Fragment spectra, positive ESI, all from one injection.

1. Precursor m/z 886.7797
strong (>30%): 886.7834 [C56H104NO6+ precursor]
medium (5-30%): 869.7869 [C56H103NO5+•] 869.7487 851.7291 613.5188 [C40H69O4+] 601.5117 599.5161 591.5356 [C38H71O4+] 589.5329 589.5090 [C37H67NO4+•] 587.5192 587.4904 [C37H65NO4+•] 581.8380
weak (<5%): 615.5341 [C40H71O4+] 599.5007 [C39H67O4+] 577.5466 575.5125 551.5051 [C35H67O4+] 337.2683
Annotation?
Ion formula C56H104NO6+; adduct and structure open. RT = 10.3 min

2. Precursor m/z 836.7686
strong (>30%): 836.7668 [C52H102NO6+ precursor] 563.5056 [C36H67O4+]
medium (5-30%): 651.5335 577.5206 [C37H69O4+] 565.5150 551.4999 549.4871 [C35H65O4+] 537.4854 [C34H65O4+]
weak (<5%): 716.4736 716.4429 591.5381 [C38H71O4+] 579.5413 551.4615 535.4746 [C34H63O4+] 521.4537 507.4412 341.3006 313.2755 [C19H37O3+] 253.2524 239.2334 225.2199 184.0744
What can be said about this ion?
Lipid: TG 49:1 (C52H98O6, [M+NH4]+). RT = 10.5 min

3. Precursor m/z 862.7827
strong (>30%): 862.7812 [C54H104NO6+ precursor]
medium (5-30%): 603.5358 [C39H71O4+] 589.5159 577.5189 [C37H69O4+] 575.5010 [C37H67O4+] 565.5175 [C36H69O4+] 563.5023 [C36H67O4+] 561.4842
weak (<5%): 845.7430 715.4660 605.5530 [C39H73O4+] 591.5337 [C38H71O4+] 579.5286 549.4868 [C35H65O4+] 537.4871 [C34H65O4+] 263.2322
What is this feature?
Lipid: TG 51:2 (C54H100O6, [M+NH4]+). RT = 10.5 min

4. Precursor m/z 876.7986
strong (>30%): 876.8000 [C55H106NO6+ precursor] 603.5344 [C39H71O4+] 577.5186 [C37H69O4+]
medium (5-30%): 579.5339 [C37H71O4+] 575.5027 [C37H67O4+]
weak (<5%): 859.7751 605.5489 265.2529
Which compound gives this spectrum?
triacylglycerol; TG 52:2; C55H102O6; [M+NH4]+. RT = 10.6 min

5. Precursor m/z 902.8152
strong (>30%): 902.8163 [C57H108NO6+ precursor] 603.5339 [C39H71O4+]
medium (5-30%): 605.5492 [C39H73O4+] 601.5178 [C39H69O4+]
weak (<5%): 899.9355 885.7932 [C57H105O6+ loss of NH3] 867.7808 629.5475 [C41H73O4+] 577.5143 575.4989 341.3062 265.2532 263.2353
Annotation?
Level 3: TG 54:3 | C57H104O6 | [M+NH4]+. RT = 10.6 min

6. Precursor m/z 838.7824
strong (>30%): 838.7825 [C52H104NO6+ precursor] 551.5041 [C35H67O4+]
medium (5-30%): 761.5082 579.5353 [C37H71O4+] 565.5203 [C36H69O4+] 537.4811
weak (<5%): 791.5585 780.5579 773.5408 773.5215 653.5657 653.5384 593.5437 523.4870 509.4595 253.2636
Which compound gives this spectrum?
Lipid: TG 49:0 (C52H100O6, [M+NH4]+). RT = 10.7 min

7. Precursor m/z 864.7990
strong (>30%): 864.8008 [C54H106NO6+ precursor]
medium (5-30%): 605.5541 [C39H73O4+] 591.5370 [C38H71O4+] 577.5154 565.5184 [C36H69O4+] 563.5004
weak (<5%): 847.8016 847.6132 806.5589 782.5644 743.4507 607.5535 593.5600 593.5385 579.5360 [C37H71O4+] 551.5036 [C35H67O4+] 551.4794 549.4890 [C35H65O4+] 537.4865
What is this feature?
Lipid: TG 51:1 (C54H102O6, [M+NH4]+). Only the total of carbons and double bonds is known. RT = 10.7 min

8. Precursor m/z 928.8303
strong (>30%): 928.8312 [C59H110NO6+ precursor]
medium (5-30%): 911.8047 [C59H107O6+ loss of NH3] 631.5660 [C41H75O4+] 629.5462 627.5366 [C41H71O4+] 605.5469 579.5338 [C37H71O4+]
weak (<5%): 911.7632 911.6219 911.6011 870.7686 [C56H102O6+•] 831.5344 655.5709 633.5627 607.5568 603.5358 [C39H71O4+] 601.5301 599.5053 [C39H67O4+] 593.2583 315.2704 313.2737 [C19H37O3+] 203.1803 [C15H23+]
Which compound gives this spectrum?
Ion formula C59H110NO6+; adduct and structure open. RT = 10.7 min

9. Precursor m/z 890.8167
strong (>30%): 890.8149 [C56H108NO6+ precursor]
medium (5-30%): 617.5489 [C40H73O4+] 603.5356 [C39H71O4+] 593.5474 591.5347 [C38H71O4+] 589.5183 [C38H69O4+] 575.5001
weak (<5%): 633.5804 619.5629 605.5495 [C39H73O4+] 577.5095 [C36H67NO4+•]
Annotation?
Ion formula C56H108NO6+; adduct and structure open. RT = 10.8 min

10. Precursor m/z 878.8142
strong (>30%): 878.8163 [C55H108NO6+ precursor] 605.5501 [C39H73O4+] 579.5347 [C37H71O4+] 577.5184 [C37H69O4+]
weak (<5%): 861.7924 607.5666 551.5025 265.2524 239.2359
Which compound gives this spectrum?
[M+NH4]+ of TG 52:1, C55H104O6 (rule-based lipid annotation). RT = 10.8 min

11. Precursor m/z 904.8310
strong (>30%): 904.8288 [C57H110NO6+ precursor] 603.5319 [C39H71O4+]
medium (5-30%): 631.5651 [C41H75O4+] 607.5594 605.5533 [C39H73O4+]
weak (<5%): 887.8073 [C57H107O6+ loss of NH3] 887.7883 633.5596 631.5881 627.5478 579.5428 577.5229 575.4954 341.3089 177.1601 95.0894
Which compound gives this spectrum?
Lipid: TG 54:2 (C57H106O6, [M+NH4]+). Only the total of carbons and double bonds is known. RT = 10.9 min

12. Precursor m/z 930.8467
strong (>30%): 930.8525 [C59H112NO6+ precursor] 872.7744 [C55H102NO6+ loss of C4H10]
medium (5-30%): 871.7584 633.5812 [C41H77O4+] 631.5771 631.5576 629.5513 [C41H73O4+] 603.5446 601.5185 [C39H69O4+]
weak (<5%): 912.9123 872.8145 633.6201 629.5746 629.5276 580.5267 80.0490
Best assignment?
Ion formula C59H112NO6+; adduct and structure open. Likely class: Glycerolipids. RT = 10.9 min

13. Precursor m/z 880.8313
strong (>30%): 880.8304 [C55H110NO6+ precursor] 593.5502 [C38H73O4+] 579.5339 [C37H71O4+]
medium (5-30%): 607.5655 [C39H75O4+]
weak (<5%): 635.5988 551.5049
What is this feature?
triacylglycerol; TG 52:0; C55H106O6; [M+NH4]+. RT = 11.0 min

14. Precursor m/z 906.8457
strong (>30%): 906.8462 [C57H112NO6+ precursor] 605.5482 [C39H73O4+]
medium (5-30%): 635.5983 [C41H79O4+] 633.5687 [C40H75NO4+•] 607.5705 579.5352 [C37H71O4+]
weak (<5%): 903.9675 663.6432 661.6050 649.6106 647.5827 577.5460 577.5225 [C37H69O4+] 549.4787 535.4683 521.4585 [C33H61O4+] 341.3044
Best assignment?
Ion formula C57H112NO6+; adduct and structure open. RT = 11.1 min

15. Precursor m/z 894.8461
strong (>30%): 894.8461 [C56H112NO6+ precursor] 607.5647 [C39H75O4+]
medium (5-30%): 579.5347 [C37H71O4+]
weak (<5%): 877.7180 829.6633
What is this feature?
C56H112NO6+; most likely C56H108O6 as [M+NH4]+. No structure assigned. RT = 12.3 min

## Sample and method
Source: Rattus norvegicus
Sample metadata: method: positive mode; material: isolated skeletal muscle mitochondria (gastrocnemius); strain: low capacity runner (LCR); treatment: rest (no exercise)
Title: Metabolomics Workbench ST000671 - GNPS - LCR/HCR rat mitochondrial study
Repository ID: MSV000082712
